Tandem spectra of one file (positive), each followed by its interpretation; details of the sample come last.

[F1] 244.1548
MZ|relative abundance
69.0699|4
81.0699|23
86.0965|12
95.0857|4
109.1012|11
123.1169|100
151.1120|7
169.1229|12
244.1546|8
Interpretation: Ion formula C12H22NO4+; adduct and structure open. Class: Carboxylic acids and derivatives. (p = 0.99). Eluted at 215 s.
Peaks:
- 69.0699 C5H9+ (loss of C7H13NO4)
- 81.0699 C6H9+ (loss of C6H13NO4)
- 86.0965 C5H12N+ (loss of C7H10O4)
- 95.0857 C7H11+ (loss of C5H11NO4)
- 109.1012 C8H13+ (loss of C4H9NO4)
- 123.1169 C9H15+ (loss of C3H7NO4)
- 151.1120 C10H15O+ (loss of C2H7NO3)
- 169.1229 C10H17O2+ (loss of C2H5NO2)
- 244.1546 precursor

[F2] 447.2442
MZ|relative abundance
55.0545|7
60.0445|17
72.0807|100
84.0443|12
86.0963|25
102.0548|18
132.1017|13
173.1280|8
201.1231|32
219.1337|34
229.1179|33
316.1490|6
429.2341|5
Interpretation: C19H35N4O8+; most likely C19H34N4O8 as [M+H]+. No structure assigned. (p = 1.00). Eluted at 216 s.
Possible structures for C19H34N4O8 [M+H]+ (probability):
- CC(C)CC(NC(=O)C(CO)NC(=O)C(CCC(=O)O)NC(=O)C(N)C(C)C)C(=O)O (in silico) 19%
- none of these 81%
Peaks:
- 55.0545 C4H7+
- 60.0445 C2H6NO+
- 72.0807 C4H10N+
- 84.0443 C4H6NO+
- 86.0963 C5H12N+
- 102.0548 C4H8NO2+
- 132.1017 C6H14NO2+
- 173.1280 C8H17N2O2+
- 201.1231 C9H17N2O3+
- 219.1337 C9H19N2O4+
- 229.1179 C10H17N2O4+
- 316.1490 C13H22N3O6+ (loss of C6H13NO2)
- 429.2341 C19H33N4O7+ (loss of H2O)

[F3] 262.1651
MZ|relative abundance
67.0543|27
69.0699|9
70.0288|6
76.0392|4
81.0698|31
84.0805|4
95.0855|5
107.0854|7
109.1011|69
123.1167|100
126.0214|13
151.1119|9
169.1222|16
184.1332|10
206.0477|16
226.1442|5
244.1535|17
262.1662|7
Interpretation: Best ion formula, uncertain: C12H24NO5+. (p = 0.83). Eluted at 216 s.
Peaks:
- 67.0543 C5H7+ (loss of C7H17NO5)
- 69.0699 C5H9+ (loss of C7H15NO5)
- 70.0288 C3H4NO+ (loss of C9H20O4)
- 76.0392 C2H6NO2+ (loss of C10H18O3)
- 81.0698 C6H9+ (loss of C6H15NO5)
- 84.0805 C5H10N+ (loss of C7H14O5)
- 95.0855 C7H11+ (loss of C5H13NO5)
- 107.0854 C8H11+ (loss of C4H13NO5)
- 109.1011 C8H13+ (loss of C4H11NO5)
- 123.1167 C9H15+ (loss of C3H9NO5)
- 151.1119 C10H15O+ (loss of C2H9NO4)
- 169.1222 C10H17O2+ (loss of C2H7NO3)
- 184.1332 C10H18NO2+ (loss of C2H6O3)
- 226.1442 C12H20NO3+ (loss of 2 H2O)
- 244.1535 C12H22NO4+ (loss of H2O)
- 262.1662 precursor

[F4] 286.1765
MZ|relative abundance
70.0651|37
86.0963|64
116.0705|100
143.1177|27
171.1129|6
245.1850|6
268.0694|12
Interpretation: C13H24N3O4+; most likely C13H23N3O4 as [M+H]+. No structure assigned. Class: Carboxylic acids and derivatives. (p = 0.95). Eluted at 218 s.
Possible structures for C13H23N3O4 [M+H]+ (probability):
- Ala-Val-Pro, CC(N)C(=O)NC(C(=O)N1CCCC1C(=O)O)C(C)C 51%
- Val-Ala-Pro, CC(NC(=O)C(N)C(C)C)C(=O)N1CCCC1C(=O)O 4%
- CC(C)CC(N)C(=O)NCC(=O)N1CCCC1C(=O)O 4%
- none of these 41%
Peaks:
- 70.0651 C4H8N+
- 86.0963 C5H12N+
- 116.0705 C5H10NO2+ (loss of C8H14N2O2)
- 143.1177 C7H15N2O+ (loss of C6H9NO3)
- 171.1129 C8H15N2O2+ (loss of C5H9NO2)

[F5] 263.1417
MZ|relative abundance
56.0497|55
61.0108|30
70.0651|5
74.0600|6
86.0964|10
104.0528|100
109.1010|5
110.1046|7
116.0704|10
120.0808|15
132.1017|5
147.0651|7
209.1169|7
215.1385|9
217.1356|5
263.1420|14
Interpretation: C11H23N2O3S+; most likely C11H22N2O3S as [M+H]+. No structure assigned. Class: Carboxylic acids and derivatives. (p = 0.96). Eluted at 218 s.
Possible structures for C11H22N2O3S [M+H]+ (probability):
- methionylisoleucine, CCC(C)C(NC(=O)C(N)CCSC)C(=O)O 30%
- Met-Leu, CSCCC(N)C(=O)NC(CC(C)C)C(=O)O 17%
- none of these 53%
Peaks:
- 56.0497 C3H6N+
- 61.0108 C2H5S+
- 70.0651 C4H8N+ (loss of C7H15NO3S)
- 74.0600 C3H8NO+ (loss of C8H15NO2S)
- 86.0964 C5H12N+ (loss of C6H11NO3S)
- 104.0528 C4H10NS+ (loss of C7H13NO3)
- 109.1010 C8H13+ (loss of C3H10N2O3S)
- 116.0704 C5H10NO2+ (loss of C6H13NOS)
- 120.0808 C8H10N+ (loss of C3H13NO3S)
- 132.1017 C6H14NO2+ (loss of C5H9NOS)
- 215.1385 C10H19N2O3+ (loss of CH4S)
- 263.1420 precursor

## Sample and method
Sample origin: Mus musculus
Acquired on: Q Exactive
Study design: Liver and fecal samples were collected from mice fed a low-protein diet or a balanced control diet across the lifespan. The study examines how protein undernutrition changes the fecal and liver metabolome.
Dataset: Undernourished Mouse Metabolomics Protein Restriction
